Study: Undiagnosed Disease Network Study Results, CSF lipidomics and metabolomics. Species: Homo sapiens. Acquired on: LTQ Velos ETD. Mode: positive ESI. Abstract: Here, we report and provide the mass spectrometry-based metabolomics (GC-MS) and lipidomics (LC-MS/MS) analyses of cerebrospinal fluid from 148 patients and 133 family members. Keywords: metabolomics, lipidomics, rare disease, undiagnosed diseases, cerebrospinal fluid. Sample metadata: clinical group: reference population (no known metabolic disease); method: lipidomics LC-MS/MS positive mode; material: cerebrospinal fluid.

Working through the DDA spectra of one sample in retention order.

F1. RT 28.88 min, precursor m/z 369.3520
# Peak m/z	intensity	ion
95.0857	5.01	C7H11+
109.1015	6.42	C8H13+
123.1173	4.21	C9H15+
135.1174	11.07	C10H15+
147.1175	13.06	C11H15+
149.1331	6.83	C11H17+
161.1331	15.26	C12H17+
163.1488	3.68	C12H19+
175.1488	7.29	C13H19+
189.1646	5.00	C14H21+
203.1803	4.47	C15H23+
215.1803	5.75	C16H23+
233.2274	4.37	C17H29+
243.2117	6.70	C18H27+
257.2274	5.45	C19H29+
259.2431	5.22	C19H31+
287.2744	4.39	C21H35+ loss of C6H10
369.3530	100.00	precursor
Call: Composition C27H45+; not identified further. Likely class: Steroids and steroid derivatives. (p = 1.00)

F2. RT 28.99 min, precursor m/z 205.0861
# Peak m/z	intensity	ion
93.0699	92.13	C7H9+
95.0856	19.53
107.0856	100.00	C8H11+ loss of C4H2O3
109.1012	25.29
121.1016	70.93	C9H13+ loss of C3O3
123.1177	18.38
135.1171	39.53
149.1328	85.96
163.1508	17.63
205.0867	38.91	precursor
Call: Composition C12H13O3+; not identified further. (p = 0.97)

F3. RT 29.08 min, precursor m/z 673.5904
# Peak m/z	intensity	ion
95.0855	4.53	C7H11+
109.1011	5.01	C8H13+
135.1171	6.09	C10H15+
147.1173	8.48	C11H15+
149.1325	4.71	C11H17+
161.1330	9.67	C12H17+
175.1487	4.90	C13H19+
305.2458	100.00	C18H34NaO2+
369.3524	30.10	C27H45+
673.5911	81.88	precursor
Call: C45H78NaO2+; most likely C45H78O2 as [M+Na]+. No structure assigned. Likely class: Steroids and steroid derivatives. (p = 0.97)

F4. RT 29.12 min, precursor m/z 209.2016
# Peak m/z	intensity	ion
100.1122	15.84	C6H14N+
124.1124	0.67	C8H14N+ loss of C5H11N
139.1235	5.66	C8H15N2+ loss of C5H10
152.1437	0.92	C10H18N+ loss of C3H7N
153.1391	2.09	C9H17N2+ loss of C4H8
166.1594	0.87	C11H20N+ loss of C2H5N
182.1909	8.51	C12H24N+ loss of HCN
209.2019	100.00	precursor
Call: C13H25N2+; most likely C13H24N2 as [M+H]+. No structure assigned. (p = 0.82)

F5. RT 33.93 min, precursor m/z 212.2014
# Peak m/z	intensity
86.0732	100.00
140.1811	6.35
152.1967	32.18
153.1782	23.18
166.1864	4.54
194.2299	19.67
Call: Composition C13H26NO+; not identified further. (p = 0.93)
